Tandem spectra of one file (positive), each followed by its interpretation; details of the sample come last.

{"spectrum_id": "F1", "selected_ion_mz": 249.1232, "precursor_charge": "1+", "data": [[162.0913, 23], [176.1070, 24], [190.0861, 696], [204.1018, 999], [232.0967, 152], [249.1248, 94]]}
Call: C13H17N2O3+; most likely C13H16N2O3 as [M+H]+. No structure assigned. Observed at 296 s.
Peak formulas, by exact mass: 249.1248: C13H17N2O3+ precursor; 232.0967: C13H14NO3+ (NH3 lost); 204.1018: C12H14NO2+ (CH3NO lost); 190.0861: C11H12NO2+ (C2H5NO lost)
Candidates for C13H16N2O3 [M+H]+, with the chance of each: 2-(5-methoxy-1,3-dimethyl-2-oxoindol-3-yl)acetamide, COc1ccc2c(c1)C(C)(CC(N)=O)C(=O)N2C: 0.30; other: 0.70

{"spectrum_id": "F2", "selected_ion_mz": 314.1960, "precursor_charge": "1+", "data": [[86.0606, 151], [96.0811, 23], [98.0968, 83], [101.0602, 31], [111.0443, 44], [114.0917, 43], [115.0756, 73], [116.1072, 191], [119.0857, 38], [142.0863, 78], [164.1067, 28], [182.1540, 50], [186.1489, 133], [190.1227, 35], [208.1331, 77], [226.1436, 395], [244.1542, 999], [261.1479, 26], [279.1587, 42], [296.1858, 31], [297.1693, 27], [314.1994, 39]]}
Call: C16H28NO5+ fits the precursor and fragments; [M+H]+ of C16H27NO5. Structure not assigned. Observed at 323 s.
Peak formulas, by exact mass: 314.1994: C16H28NO5+ precursor; 244.1542: C12H22NO4+ (C4H6O lost); 226.1436: C12H20NO3+ (C4H8O2 lost); 208.1331: C12H18NO2+ (C4H10O3 lost); 186.1489: C10H20NO2+ (C6H8O3 lost); 182.1540: C11H20NO+ (C5H8O4 lost); 142.0863: C7H12NO2+ (C9H16O3 lost); 116.1072: C6H14NO+ (C10H14O4 lost); 115.0756: C6H11O2+ (C10H17NO3 lost); 114.0917: C6H12NO+; 111.0443: C6H7O2+; 98.0968: C6H12N+; 86.0606: C4H8NO+

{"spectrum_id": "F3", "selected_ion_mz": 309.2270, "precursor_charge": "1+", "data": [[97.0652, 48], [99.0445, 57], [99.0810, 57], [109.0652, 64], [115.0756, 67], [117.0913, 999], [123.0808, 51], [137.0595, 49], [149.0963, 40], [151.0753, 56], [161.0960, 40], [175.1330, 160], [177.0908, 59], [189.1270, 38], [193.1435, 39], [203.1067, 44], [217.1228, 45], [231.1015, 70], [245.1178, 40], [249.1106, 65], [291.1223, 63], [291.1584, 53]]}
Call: C15H33O6+; most likely C15H32O6 as [M+H]+. No structure assigned. Class: Organooxygen compounds. Observed at 329 s.
Peak formulas, by exact mass: 175.1330: C9H19O3+ (C6H14O3 lost); 151.0753: C9H11O2+ (C6H22O4 lost); 149.0963: C10H13O+ (C5H20O5 lost); 137.0595: C8H9O2+ (C7H24O4 lost); 123.0808: C8H11O+ (C7H22O5 lost); 117.0913: C6H13O2+ (C9H20O4 lost); 115.0756: C6H11O2+ (C9H22O4 lost); 109.0652: C7H9O+; 99.0810: C6H11O+; 99.0445: C5H7O2+; 97.0652: C6H9O+
Candidates for C15H32O6 [M+H]+, with the chance of each: OCCCOCCCOCCCOCCCOCCCO: 0.09; PPG (5), CC(O)COC(C)COC(C)COC(C)COC(C)CO: 0.05; other: 0.86

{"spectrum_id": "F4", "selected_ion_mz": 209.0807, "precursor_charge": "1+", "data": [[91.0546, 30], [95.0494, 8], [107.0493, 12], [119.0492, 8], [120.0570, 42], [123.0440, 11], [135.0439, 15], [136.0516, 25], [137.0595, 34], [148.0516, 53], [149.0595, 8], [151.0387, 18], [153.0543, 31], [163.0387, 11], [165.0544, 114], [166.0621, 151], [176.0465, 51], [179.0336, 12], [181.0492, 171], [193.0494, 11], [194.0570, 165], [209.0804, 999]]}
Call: Composition C11H13O4+; not identified further. Observed at 331 s.
Peak formulas, by exact mass: 209.0804: C11H13O4+ precursor; 194.0570: C10H10O4+•; 193.0494: C10H9O4+ (CH4 lost); 181.0492: C9H9O4+ (C2H4 lost); 179.0336: C9H7O4+ (C2H6 lost); 176.0465: C10H8O3+•; 166.0621: C9H10O3+•; 165.0544: C9H9O3+ (C2H4O lost); 163.0387: C9H7O3+ (C2H6O lost); 153.0543: C8H9O3+ (C3H4O lost); 151.0387: C8H7O3+ (C3H6O lost); 149.0595: C9H9O2+ (C2H4O2 lost); 148.0516: C9H8O2+•; 137.0595: C8H9O2+ (C3H4O2 lost); 136.0516: C8H8O2+•; 135.0439: C8H7O2+ (C3H6O2 lost); 123.0440: C7H7O2+ (C4H6O2 lost); 120.0570: C8H8O+•; 119.0492: C8H7O+ (C3H6O3 lost); 107.0493: C7H7O+ (C4H6O3 lost); 95.0494: C6H7O+ (C5H6O3 lost); 91.0546: C7H7+ (C4H6O4 lost)

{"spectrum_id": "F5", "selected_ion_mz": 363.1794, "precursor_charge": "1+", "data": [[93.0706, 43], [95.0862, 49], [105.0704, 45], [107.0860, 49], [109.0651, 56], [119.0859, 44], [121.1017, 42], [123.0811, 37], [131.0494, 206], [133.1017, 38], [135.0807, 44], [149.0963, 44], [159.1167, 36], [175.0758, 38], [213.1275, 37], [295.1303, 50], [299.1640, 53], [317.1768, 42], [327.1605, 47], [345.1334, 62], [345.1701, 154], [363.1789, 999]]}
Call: C20H27O6+; most likely C20H26O6 as [M+H]+. No structure assigned. Observed at 335 s.
Peak formulas, by exact mass: 363.1789: C20H27O6+ precursor; 345.1701: C20H25O5+ (H2O lost); 327.1605: C20H23O4+ (2 H2O lost); 299.1640: C19H23O3+ (CH2O2 + H2O lost); 213.1275: C15H17O+ (C5H10O5 lost); 175.0758: C11H11O2+ (C9H16O4 lost); 159.1167: C12H15+; 149.0963: C10H13O+; 135.0807: C9H11O+; 133.1017: C10H13+; 131.0494: C9H7O+; 123.0811: C8H11O+; 121.1017: C9H13+; 119.0859: C9H11+; 109.0651: C7H9O+; 107.0860: C8H11+; 105.0704: C8H9+; 95.0862: C7H11+; 93.0706: C7H9+

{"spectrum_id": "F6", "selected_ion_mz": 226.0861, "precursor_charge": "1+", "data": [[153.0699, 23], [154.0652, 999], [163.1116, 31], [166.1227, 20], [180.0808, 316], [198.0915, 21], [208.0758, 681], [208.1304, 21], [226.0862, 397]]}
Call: Composition C14H12NO2+; not identified further. Observed at 342 s.
Peak formulas, by exact mass: 226.0862: C14H12NO2+ precursor; 208.0758: C14H10NO+ (H2O lost); 180.0808: C13H10N+ (CH2O2 lost); 154.0652: C11H8N+ (C3H4O2 lost)

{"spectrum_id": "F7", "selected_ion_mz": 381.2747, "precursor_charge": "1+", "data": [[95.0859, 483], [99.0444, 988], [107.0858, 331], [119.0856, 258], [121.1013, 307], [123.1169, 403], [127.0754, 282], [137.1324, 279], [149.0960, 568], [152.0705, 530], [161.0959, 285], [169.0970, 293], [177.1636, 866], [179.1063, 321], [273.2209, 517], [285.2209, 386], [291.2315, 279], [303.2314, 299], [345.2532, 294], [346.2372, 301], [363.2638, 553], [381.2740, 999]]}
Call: Ion formula probably C21H37N2O4+. Observed at 346 s.
Peak formulas, by exact mass: 381.2740: C21H37N2O4+ precursor; 363.2638: C21H35N2O3+ (H2O lost); 346.2372: C21H32NO3+ (H2O + NH3 lost); 345.2532: C21H33N2O2+ (2 H2O lost); 291.2315: C19H31O2+ (C2H6N2O2 lost); 273.2209: C19H29O+ (C2H8N2O3 lost); 179.1063: C11H15O2+; 177.1636: C13H21+; 169.0970: C8H13N2O2+; 161.0959: C11H13O+; 152.0705: C8H10NO2+; 149.0960: C10H13O+; 137.1324: C10H17+; 127.0754: C7H11O2+; 123.1169: C9H15+; 121.1013: C9H13+; 119.0856: C9H11+; 107.0858: C8H11+; 99.0444: C5H7O2+; 95.0859: C7H11+

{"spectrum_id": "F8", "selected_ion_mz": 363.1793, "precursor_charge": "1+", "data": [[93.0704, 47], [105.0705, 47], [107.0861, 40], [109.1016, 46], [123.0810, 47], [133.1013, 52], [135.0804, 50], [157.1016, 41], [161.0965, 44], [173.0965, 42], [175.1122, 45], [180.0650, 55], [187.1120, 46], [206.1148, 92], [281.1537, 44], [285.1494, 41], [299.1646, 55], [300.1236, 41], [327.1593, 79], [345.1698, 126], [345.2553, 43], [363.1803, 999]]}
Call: C20H27O6+; most likely C20H26O6 as [M+H]+. No structure assigned. Observed at 349 s.
Peak formulas, by exact mass: 363.1803: C20H27O6+ precursor; 345.1698: C20H25O5+ (H2O lost); 327.1593: C20H23O4+ (2 H2O lost); 299.1646: C19H23O3+ (CH2O2 + H2O lost); 285.1494: C18H21O3+ (C2H6O3 lost); 281.1537: C19H21O2+ (CH6O4 lost); 187.1120: C13H15O+ (C7H12O5 lost); 175.1122: C12H15O+ (C8H12O5 lost); 173.0965: C12H13O+ (C8H14O5 lost); 161.0965: C11H13O+; 157.1016: C12H13+; 135.0804: C9H11O+; 133.1013: C10H13+; 123.0810: C8H11O+; 109.1016: C8H13+; 107.0861: C8H11+; 105.0705: C8H9+; 93.0704: C7H9+
Candidates for C20H26O6 [M+H]+, with the chance of each: CC(C)C12OC1C1OC13C1(C)CCC4=C(COC4=O)C1COC3(C)C2O: 0.19; Nodosin, C=C1C(=O)C23CC1CC(O)C2C12COC(O)C1C(C)(C)CCC2OC3=O: 0.16; other: 0.65

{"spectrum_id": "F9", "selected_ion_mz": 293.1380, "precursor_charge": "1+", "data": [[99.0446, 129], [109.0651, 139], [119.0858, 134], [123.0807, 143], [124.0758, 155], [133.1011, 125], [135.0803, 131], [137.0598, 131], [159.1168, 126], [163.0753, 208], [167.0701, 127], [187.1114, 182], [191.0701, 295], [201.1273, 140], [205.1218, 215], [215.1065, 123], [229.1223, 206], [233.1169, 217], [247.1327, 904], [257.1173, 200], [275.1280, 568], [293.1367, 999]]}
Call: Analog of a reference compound (CC(C(=O)O)=C1CCC2(C)CCC(=O)C(C)C2C1=O); mass difference +27.9949, +CO. So [M+H]+ of C16H20O5. The scaffold is a hypothesis. Observed at 350 s.
Peak formulas, by exact mass: 293.1367: C16H21O5+ precursor; 275.1280: C16H19O4+ (H2O lost); 257.1173: C16H17O3+ (2 H2O lost); 247.1327: C15H19O3+ (CH2O2 lost); 233.1169: C14H17O3+ (C2H4O2 lost); 229.1223: C15H17O2+ (CH2O2 + H2O lost); 205.1218: C13H17O2+ (C3H4O3 lost); 201.1273: C14H17O+ (C2H4O4 lost); 187.1114: C13H15O+ (C3H6O4 lost); 163.0753: C10H11O2+ (C6H10O3 lost); 159.1168: C12H15+ (C4H6O5 lost); 137.0598: C8H9O2+ (C8H12O3 lost); 135.0803: C9H11O+ (C7H10O4 lost); 133.1011: C10H13+ (C6H8O5 lost); 123.0807: C8H11O+ (C8H10O4 lost); 119.0858: C9H11+ (C7H10O5 lost); 109.0651: C7H9O+ (C9H12O4 lost)

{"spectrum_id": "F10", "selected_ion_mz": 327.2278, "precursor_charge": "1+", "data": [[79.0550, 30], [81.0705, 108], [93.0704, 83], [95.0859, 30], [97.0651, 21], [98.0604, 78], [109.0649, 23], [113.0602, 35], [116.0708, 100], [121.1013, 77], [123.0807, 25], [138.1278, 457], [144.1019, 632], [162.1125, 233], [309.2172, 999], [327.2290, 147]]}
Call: C17H31N2O4+; most likely C17H30N2O4 as [M+H]+. No structure assigned. Class: Carboxylic acids and derivatives. Observed at 353 s.
Peak formulas, by exact mass: 327.2290: C17H31N2O4+ precursor; 309.2172: C17H29N2O3+ (H2O lost); 162.1125: C7H16NO3+ (C10H15NO lost); 144.1019: C7H14NO2+ (C10H17NO2 lost); 138.1278: C9H16N+ (C8H15NO4 lost); 121.1013: C9H13+; 116.0708: C5H10NO2+; 98.0604: C5H8NO+; 93.0704: C7H9+; 81.0705: C6H9+

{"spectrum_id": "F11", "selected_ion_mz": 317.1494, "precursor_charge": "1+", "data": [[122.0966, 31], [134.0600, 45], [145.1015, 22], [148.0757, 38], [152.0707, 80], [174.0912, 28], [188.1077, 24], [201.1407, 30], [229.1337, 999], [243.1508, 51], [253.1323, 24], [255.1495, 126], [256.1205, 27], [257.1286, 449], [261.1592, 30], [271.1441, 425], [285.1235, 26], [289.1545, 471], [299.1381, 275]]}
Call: C17H21N2O4+; most likely C17H20N2O4 as [M+H]+. No structure assigned. Class: Tetrapyrroles and derivatives. Observed at 356 s.
Peak formulas, by exact mass: 289.1545: C16H21N2O3+ (CO lost); 271.1441: C16H19N2O2+ (CH2O2 lost); 257.1286: C15H17N2O2+ (C2H4O2 lost); 255.1495: C16H19N2O+ (CH2O3 lost); 229.1337: C14H17N2O+ (C3H4O3 lost); 152.0707: C8H10NO2+ (C9H11NO2 lost); 134.0600: C8H8NO+ (C9H13NO3 lost)
Candidates for C17H20N2O4 [M+H]+, with the chance of each: CCC1=C(C)C(=O)NC1=Cc1[nH]c(C=O)c(CCC(=O)O)c1C (in silico): 0.11; CCC1=C(C)C(=Cc2[nH]c(C=O)c(CCC(=O)O)c2C)NC1=O (in silico): 0.05; other: 0.84

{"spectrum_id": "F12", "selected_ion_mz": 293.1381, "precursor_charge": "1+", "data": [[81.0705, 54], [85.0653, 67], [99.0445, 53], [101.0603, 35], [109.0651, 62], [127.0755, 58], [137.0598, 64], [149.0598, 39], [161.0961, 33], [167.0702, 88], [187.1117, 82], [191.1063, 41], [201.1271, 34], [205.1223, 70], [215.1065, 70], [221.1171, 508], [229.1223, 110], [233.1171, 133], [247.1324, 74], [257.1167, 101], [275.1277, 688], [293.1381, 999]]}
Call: C16H21O5+; most likely C16H20O5 as [M+H]+. No structure assigned. Observed at 357 s.
Peak formulas, by exact mass: 293.1381: C16H21O5+ precursor; 275.1277: C16H19O4+ (H2O lost); 233.1171: C14H17O3+ (C2H4O2 lost); 229.1223: C15H17O2+ (CH2O2 + H2O lost); 221.1171: C13H17O3+ (C3H4O2 lost); 215.1065: C14H15O2+ (C2H6O3 lost); 205.1223: C13H17O2+ (C3H4O3 lost); 201.1271: C14H17O+ (C2H4O4 lost); 191.1063: C12H15O2+ (C4H6O3 lost); 187.1117: C13H15O+ (C3H6O4 lost); 167.0702: C9H11O3+ (C7H10O2 lost); 161.0961: C11H13O+ (C5H8O4 lost); 149.0598: C9H9O2+ (C7H12O3 lost); 137.0598: C8H9O2+ (C8H12O3 lost); 127.0755: C7H11O2+ (C9H10O3 lost); 109.0651: C7H9O+ (C9H12O4 lost); 101.0603: C5H9O2+ (C11H12O3 lost); 99.0445: C5H7O2+ (C11H14O3 lost); 85.0653: C5H9O+; 81.0705: C6H9+

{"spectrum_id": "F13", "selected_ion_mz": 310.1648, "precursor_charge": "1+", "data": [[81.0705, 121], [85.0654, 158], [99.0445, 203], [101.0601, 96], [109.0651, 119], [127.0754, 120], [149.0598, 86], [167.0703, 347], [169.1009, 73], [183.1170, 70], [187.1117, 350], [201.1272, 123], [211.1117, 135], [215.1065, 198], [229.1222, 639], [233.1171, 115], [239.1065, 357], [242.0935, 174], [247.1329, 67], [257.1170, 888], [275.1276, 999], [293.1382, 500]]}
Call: C16H24NO5+; most likely C16H20O5 as [M+NH4]+. No structure assigned. Observed at 361 s.
Peak formulas, by exact mass: 293.1382: C16H21O5+ (NH3 lost); 275.1276: C16H19O4+ (H2O + NH3 lost); 257.1170: C16H17O3+ (2 H2O + NH3 lost); 247.1329: C15H19O3+ (CH5NO2 lost); 242.0935: C15H14O3+•; 239.1065: C16H15O2+ (H9NO3 lost); 233.1171: C14H17O3+ (C2H7NO2 lost); 229.1222: C15H17O2+ (CH7NO3 lost); 215.1065: C14H15O2+ (C2H9NO3 lost); 211.1117: C15H15O+ (CH9NO4 lost); 201.1272: C14H17O+ (C2H7NO4 lost); 187.1117: C13H15O+ (C3H9NO4 lost); 183.1170: C14H15+ (C2H9NO5 lost); 169.1009: C13H13+ (C3H11NO5 lost); 167.0703: C9H11O3+ (C7H13NO2 lost); 149.0598: C9H9O2+ (C7H15NO3 lost); 127.0754: C7H11O2+ (C9H13NO3 lost); 109.0651: C7H9O+; 101.0601: C5H9O2+; 99.0445: C5H7O2+; 85.0654: C5H9O+; 81.0705: C6H9+

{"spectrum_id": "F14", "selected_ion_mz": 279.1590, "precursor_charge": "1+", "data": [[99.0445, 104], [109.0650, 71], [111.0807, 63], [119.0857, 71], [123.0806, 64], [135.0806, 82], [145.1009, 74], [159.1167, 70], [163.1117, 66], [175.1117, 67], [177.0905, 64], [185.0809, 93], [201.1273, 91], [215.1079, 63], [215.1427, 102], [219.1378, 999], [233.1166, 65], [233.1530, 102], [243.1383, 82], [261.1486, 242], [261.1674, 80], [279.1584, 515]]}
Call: C16H23O4+; most likely C16H22O4 as [M+H]+. No structure assigned. Observed at 361 s.
Peak formulas, by exact mass: 279.1584: C16H23O4+ precursor; 261.1486: C16H21O3+ (H2O lost); 243.1383: C16H19O2+ (2 H2O lost); 219.1378: C14H19O2+ (C2H4O2 lost); 215.1427: C15H19O+ (CH2O2 + H2O lost); 215.1079: C14H15O2+ (C2H8O2 lost); 201.1273: C14H17O+ (C2H6O3 lost); 185.0809: C9H13O4+ (C7H10 lost); 177.0905: C11H13O2+ (C5H10O2 lost); 175.1117: C12H15O+ (C4H8O3 lost); 163.1117: C11H15O+ (C5H8O3 lost); 159.1167: C12H15+ (C4H8O4 lost); 145.1009: C11H13+ (C5H10O4 lost); 135.0806: C9H11O+ (C7H12O3 lost); 123.0806: C8H11O+ (C8H12O3 lost); 119.0857: C9H11+ (C7H12O4 lost); 111.0807: C7H11O+ (C9H12O3 lost); 109.0650: C7H9O+ (C9H14O3 lost); 99.0445: C5H7O2+ (C11H16O2 lost)

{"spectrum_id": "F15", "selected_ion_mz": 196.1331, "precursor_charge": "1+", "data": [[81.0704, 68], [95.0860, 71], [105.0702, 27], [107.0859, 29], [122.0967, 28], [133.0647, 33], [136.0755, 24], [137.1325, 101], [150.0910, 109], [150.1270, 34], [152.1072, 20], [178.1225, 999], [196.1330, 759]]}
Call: Composition C11H18NO2+; not identified further. Observed at 363 s.
Peak formulas, by exact mass: 196.1330: C11H18NO2+ precursor; 178.1225: C11H16NO+ (H2O lost); 150.0910: C9H12NO+ (C2H6O lost); 137.1325: C10H17+ (CHNO2 lost); 95.0860: C7H11+ (C4H7NO2 lost); 81.0704: C6H9+ (C5H9NO2 lost)

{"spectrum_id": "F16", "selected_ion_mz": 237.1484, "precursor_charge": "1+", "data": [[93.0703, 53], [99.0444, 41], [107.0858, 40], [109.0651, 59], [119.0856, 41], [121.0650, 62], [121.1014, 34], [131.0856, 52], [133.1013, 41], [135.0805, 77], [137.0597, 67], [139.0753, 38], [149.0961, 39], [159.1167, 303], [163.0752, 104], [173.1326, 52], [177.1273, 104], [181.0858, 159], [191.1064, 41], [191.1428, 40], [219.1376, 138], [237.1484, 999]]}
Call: C14H21O3+; most likely C14H20O3 as [M+H]+. No structure assigned. Observed at 367 s.
Peak formulas, by exact mass: 237.1484: C14H21O3+ precursor; 219.1376: C14H19O2+ (H2O lost); 191.1428: C13H19O+ (CH2O2 lost); 191.1064: C12H15O2+ (C2H6O lost); 181.0858: C10H13O3+ (C4H8 lost); 177.1273: C12H17O+ (C2H4O2 lost); 173.1326: C13H17+ (CH2O2 + H2O lost); 163.0752: C10H11O2+ (C4H10O lost); 159.1167: C12H15+ (C2H6O3 lost); 149.0961: C10H13O+ (C4H8O2 lost); 139.0753: C8H11O2+ (C6H10O lost); 137.0597: C8H9O2+ (C6H12O lost); 135.0805: C9H11O+ (C5H10O2 lost); 133.1013: C10H13+ (C4H8O3 lost); 131.0856: C10H11+ (C4H10O3 lost); 121.1014: C9H13+ (C5H8O3 lost); 121.0650: C8H9O+ (C6H12O2 lost); 119.0856: C9H11+ (C5H10O3 lost); 109.0651: C7H9O+ (C7H12O2 lost); 107.0858: C8H11+ (C6H10O3 lost); 99.0444: C5H7O2+ (C9H14O lost); 93.0703: C7H9+ (C7H12O3 lost)

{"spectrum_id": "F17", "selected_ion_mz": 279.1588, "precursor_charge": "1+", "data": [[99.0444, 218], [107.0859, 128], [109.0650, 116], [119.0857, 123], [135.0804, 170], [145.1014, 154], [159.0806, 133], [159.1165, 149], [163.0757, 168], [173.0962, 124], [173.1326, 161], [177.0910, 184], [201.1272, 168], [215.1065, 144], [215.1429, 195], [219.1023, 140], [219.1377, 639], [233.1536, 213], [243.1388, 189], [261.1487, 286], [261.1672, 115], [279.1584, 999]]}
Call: C16H23O4+; most likely C16H22O4 as [M+H]+. No structure assigned. Observed at 367 s.
Peak formulas, by exact mass: 279.1584: C16H23O4+ precursor; 261.1487: C16H21O3+ (H2O lost); 243.1388: C16H19O2+ (2 H2O lost); 233.1536: C15H21O2+ (CH2O2 lost); 219.1377: C14H19O2+ (C2H4O2 lost); 219.1023: C13H15O3+ (C3H8O lost); 215.1429: C15H19O+ (CH2O2 + H2O lost); 215.1065: C14H15O2+ (C2H8O2 lost); 201.1272: C14H17O+ (C2H6O3 lost); 177.0910: C11H13O2+ (C5H10O2 lost); 173.1326: C13H17+ (C3H6O4 lost); 173.0962: C12H13O+ (C4H10O3 lost); 163.0757: C10H11O2+ (C6H12O2 lost); 159.1165: C12H15+ (C4H8O4 lost); 159.0806: C11H11O+ (C5H12O3 lost); 145.1014: C11H13+ (C5H10O4 lost); 135.0804: C9H11O+ (C7H12O3 lost); 119.0857: C9H11+ (C7H12O4 lost); 109.0650: C7H9O+ (C9H14O3 lost); 107.0859: C8H11+ (C8H12O4 lost); 99.0444: C5H7O2+ (C11H16O2 lost)

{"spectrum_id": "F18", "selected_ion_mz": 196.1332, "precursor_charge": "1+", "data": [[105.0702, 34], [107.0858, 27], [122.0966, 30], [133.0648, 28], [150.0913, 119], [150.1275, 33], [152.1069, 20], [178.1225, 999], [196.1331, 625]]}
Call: Composition C11H18NO2+; not identified further. Observed at 370 s.
Peak formulas, by exact mass: 196.1331: C11H18NO2+ precursor; 178.1225: C11H16NO+ (H2O lost); 150.0913: C9H12NO+ (C2H6O lost)

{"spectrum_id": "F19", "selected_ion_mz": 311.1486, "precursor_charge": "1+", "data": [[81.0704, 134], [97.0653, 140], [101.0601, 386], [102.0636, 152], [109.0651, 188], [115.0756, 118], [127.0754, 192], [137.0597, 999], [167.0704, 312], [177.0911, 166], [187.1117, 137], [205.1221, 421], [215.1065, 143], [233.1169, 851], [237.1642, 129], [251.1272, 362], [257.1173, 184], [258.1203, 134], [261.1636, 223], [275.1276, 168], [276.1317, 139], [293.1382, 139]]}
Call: Composition C16H23O6+; not identified further. Observed at 370 s.
Peak formulas, by exact mass: 293.1382: C16H21O5+ (H2O lost); 275.1276: C16H19O4+ (2 H2O lost); 257.1173: C16H17O3+ (3 H2O lost); 233.1169: C14H17O3+ (C2H6O3 lost); 215.1065: C14H15O2+ (C2H8O4 lost); 205.1221: C13H17O2+ (C3H6O4 lost); 187.1117: C13H15O+ (C3H8O5 lost); 177.0911: C11H13O2+ (C5H10O4 lost); 167.0704: C9H11O3+ (C7H12O3 lost); 137.0597: C8H9O2+ (C8H14O4 lost); 127.0754: C7H11O2+ (C9H12O4 lost); 115.0756: C6H11O2+ (C10H12O4 lost); 109.0651: C7H9O+; 101.0601: C5H9O2+; 97.0653: C6H9O+; 81.0704: C6H9+

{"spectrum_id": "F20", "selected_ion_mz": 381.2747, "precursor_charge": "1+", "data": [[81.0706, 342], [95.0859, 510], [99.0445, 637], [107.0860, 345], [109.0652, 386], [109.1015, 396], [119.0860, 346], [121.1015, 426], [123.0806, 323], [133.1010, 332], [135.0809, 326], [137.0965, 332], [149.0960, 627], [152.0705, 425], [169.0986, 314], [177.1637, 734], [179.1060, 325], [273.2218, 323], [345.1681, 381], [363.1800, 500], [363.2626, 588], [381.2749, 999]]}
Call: Ion formula probably C21H37N2O4+. Observed at 372 s.
Peak formulas, by exact mass: 381.2749: C21H37N2O4+ precursor; 273.2218: C19H29O+ (C2H8N2O3 lost); 177.1637: C13H21+; 152.0705: C8H10NO2+; 149.0960: C10H13O+; 137.0965: C9H13O+; 135.0809: C9H11O+; 133.1010: C10H13+; 123.0806: C8H11O+; 121.1015: C9H13+; 119.0860: C9H11+; 109.1015: C8H13+; 109.0652: C7H9O+; 107.0860: C8H11+; 99.0445: C5H7O2+; 95.0859: C7H11+; 81.0706: C6H9+

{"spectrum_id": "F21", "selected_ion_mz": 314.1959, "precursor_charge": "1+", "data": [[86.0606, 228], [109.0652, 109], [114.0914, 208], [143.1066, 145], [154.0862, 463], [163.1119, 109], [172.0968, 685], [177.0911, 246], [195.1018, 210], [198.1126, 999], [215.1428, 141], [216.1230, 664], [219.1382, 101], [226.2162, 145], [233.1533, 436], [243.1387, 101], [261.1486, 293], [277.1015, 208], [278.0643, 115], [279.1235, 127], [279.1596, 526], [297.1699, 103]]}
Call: Composition C16H28NO5+; not identified further. Observed at 373 s.
Peak formulas, by exact mass: 297.1699: C16H25O5+ (NH3 lost); 279.1596: C16H23O4+ (H2O + NH3 lost); 261.1486: C16H21O3+ (2 H2O + NH3 lost); 243.1387: C16H19O2+ (H9NO3 lost); 233.1533: C15H21O2+ (CH7NO3 lost); 226.2162: C14H28NO+ (C2O4 lost); 219.1382: C14H19O2+ (C2H9NO3 lost); 216.1230: C10H18NO4+ (C6H10O lost); 215.1428: C15H19O+ (CH9NO4 lost); 198.1126: C10H16NO3+ (C6H12O2 lost); 195.1018: C11H15O3+ (C5H13NO2 lost); 172.0968: C8H14NO3+ (C8H14O2 lost); 163.1119: C11H15O+ (C5H13NO4 lost); 154.0862: C8H12NO2+ (C8H16O3 lost); 143.1066: C8H15O2+ (C8H13NO3 lost); 109.0652: C7H9O+

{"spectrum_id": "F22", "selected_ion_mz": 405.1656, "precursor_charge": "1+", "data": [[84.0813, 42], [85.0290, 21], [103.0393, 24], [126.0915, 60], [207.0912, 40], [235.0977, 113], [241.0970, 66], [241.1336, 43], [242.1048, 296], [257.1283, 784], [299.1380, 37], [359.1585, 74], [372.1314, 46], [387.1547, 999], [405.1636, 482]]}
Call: C20H25N2O7+; most likely C20H24N2O7 as [M+H]+. No structure assigned. Observed at 380 s.
Peak formulas, by exact mass: 405.1636: C20H25N2O7+ precursor; 387.1547: C20H23N2O6+ (H2O lost); 257.1283: C15H17N2O2+ (C5H8O5 lost); 242.1048: C14H14N2O2+•; 241.1336: C15H17N2O+ (C5H8O6 lost); 241.0970: C14H13N2O2+ (C6H12O5 lost); 235.0977: C13H15O4+ (C7H10N2O3 lost); 207.0912: C14H11N2+ (C6H14O7 lost); 126.0915: C7H12NO+; 84.0813: C5H10N+

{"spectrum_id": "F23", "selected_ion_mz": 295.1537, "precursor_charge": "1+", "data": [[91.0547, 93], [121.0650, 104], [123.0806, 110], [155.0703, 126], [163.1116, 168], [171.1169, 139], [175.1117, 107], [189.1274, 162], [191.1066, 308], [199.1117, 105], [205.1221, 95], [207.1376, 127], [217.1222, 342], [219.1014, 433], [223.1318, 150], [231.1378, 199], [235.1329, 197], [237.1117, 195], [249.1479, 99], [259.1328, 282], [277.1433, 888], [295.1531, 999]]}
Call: C16H23O5+; most likely C16H22O5 as [M+H]+. No structure assigned. Observed at 382 s.
Peak formulas, by exact mass: 295.1531: C16H23O5+ precursor; 277.1433: C16H21O4+ (H2O lost); 259.1328: C16H19O3+ (2 H2O lost); 235.1329: C14H19O3+ (C2H4O2 lost); 231.1378: C15H19O2+ (CH2O2 + H2O lost); 219.1014: C13H15O3+ (C3H8O2 lost); 217.1222: C14H17O2+ (C2H6O3 lost); 207.1376: C13H19O2+ (C3H4O3 lost); 205.1221: C13H17O2+ (C3H6O3 lost); 199.1117: C14H15O+ (C2H8O4 lost); 191.1066: C12H15O2+ (C4H8O3 lost); 189.1274: C13H17O+ (C3H6O4 lost); 175.1117: C12H15O+ (C4H8O4 lost); 171.1169: C13H15+ (C3H8O5 lost); 163.1116: C11H15O+ (C5H8O4 lost); 155.0703: C8H11O3+ (C8H12O2 lost); 123.0806: C8H11O+ (C8H12O4 lost); 121.0650: C8H9O+ (C8H14O4 lost); 91.0547: C7H7+
Candidates for C16H22O5 [M+H]+, with the chance of each: CC1CCC2C3(CC3)C(=O)OC3OC4(C)CCC1C32OO4: 0.15; CC=C1C(=O)OC2OC3(C)CCC4C(C)CCC1C24OO3: 0.13; C=C1C(=O)OC2OC3(C)CCC4C(C)CCC1(C)C24OO3: 0.11; CC1=C(C=O)OC2OC3(C)CCC4C(C)CCC1C24OO3: 0.10; other: 0.51

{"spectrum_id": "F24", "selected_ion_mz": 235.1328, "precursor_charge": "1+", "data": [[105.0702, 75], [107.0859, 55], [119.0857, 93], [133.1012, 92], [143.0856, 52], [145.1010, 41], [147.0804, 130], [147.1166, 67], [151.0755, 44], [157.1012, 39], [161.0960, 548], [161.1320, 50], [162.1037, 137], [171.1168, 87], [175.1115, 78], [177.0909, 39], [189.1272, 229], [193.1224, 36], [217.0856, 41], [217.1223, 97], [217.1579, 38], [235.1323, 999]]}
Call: Level 3: related to the [M+H]+ ion of Eremofortin B, CC(C)=C1CC2(C)C(=CC1=O)C1OC1C(O)C2C, with -CH2 (-14.0157 Da). Formula C14H18O3, [M+H]+. Treat the relationship as a lead only. Possibly an in-source product of F23. Observed at 383 s.
Peak formulas, by exact mass: 235.1323: C14H19O3+ precursor; 217.1223: C14H17O2+ (H2O lost); 189.1272: C13H17O+ (CH2O2 lost); 177.0909: C11H13O2+ (C3H6O lost); 175.1115: C12H15O+ (C2H4O2 lost); 171.1168: C13H15+ (CH2O2 + H2O lost); 161.1320: C12H17+ (C2H2O3 lost); 161.0960: C11H13O+ (C3H6O2 lost); 157.1012: C12H13+ (C2H6O3 lost); 151.0755: C9H11O2+ (C5H8O lost); 147.1166: C11H15+ (C3H4O3 lost); 147.0804: C10H11O+ (C4H8O2 lost); 145.1010: C11H13+ (C3H6O3 lost); 143.0856: C11H11+ (C3H8O3 lost); 133.1012: C10H13+ (C4H6O3 lost); 119.0857: C9H11+ (C5H8O3 lost); 107.0859: C8H11+ (C6H8O3 lost); 105.0702: C8H9+ (C6H10O3 lost)

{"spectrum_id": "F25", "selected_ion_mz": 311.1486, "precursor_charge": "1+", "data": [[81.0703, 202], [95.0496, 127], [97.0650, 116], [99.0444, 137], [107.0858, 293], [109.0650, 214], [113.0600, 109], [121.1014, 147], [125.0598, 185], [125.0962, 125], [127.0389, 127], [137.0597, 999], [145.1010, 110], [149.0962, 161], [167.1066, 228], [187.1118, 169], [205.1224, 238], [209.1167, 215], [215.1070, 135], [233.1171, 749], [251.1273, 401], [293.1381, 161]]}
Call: Composition C16H23O6+; not identified further. Observed at 383 s.
Peak formulas, by exact mass: 293.1381: C16H21O5+ (H2O lost); 251.1273: C14H19O4+ (C2H4O2 lost); 233.1171: C14H17O3+ (C2H6O3 lost); 215.1070: C14H15O2+ (C2H8O4 lost); 205.1224: C13H17O2+ (C3H6O4 lost); 187.1118: C13H15O+ (C3H8O5 lost); 167.1066: C10H15O2+ (C6H8O4 lost); 149.0962: C10H13O+ (C6H10O5 lost); 145.1010: C11H13+ (C5H10O6 lost); 137.0597: C8H9O2+ (C8H14O4 lost); 127.0389: C6H7O3+ (C10H16O3 lost); 125.0962: C8H13O+ (C8H10O5 lost); 125.0598: C7H9O2+ (C9H14O4 lost); 121.1014: C9H13+ (C7H10O6 lost); 113.0600: C6H9O2+ (C10H14O4 lost); 109.0650: C7H9O+; 107.0858: C8H11+; 99.0444: C5H7O2+; 97.0650: C6H9O+; 95.0496: C6H7O+; 81.0703: C6H9+

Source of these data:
Source given for the study: environmental samples
MS platform: Q Exactive
Preparation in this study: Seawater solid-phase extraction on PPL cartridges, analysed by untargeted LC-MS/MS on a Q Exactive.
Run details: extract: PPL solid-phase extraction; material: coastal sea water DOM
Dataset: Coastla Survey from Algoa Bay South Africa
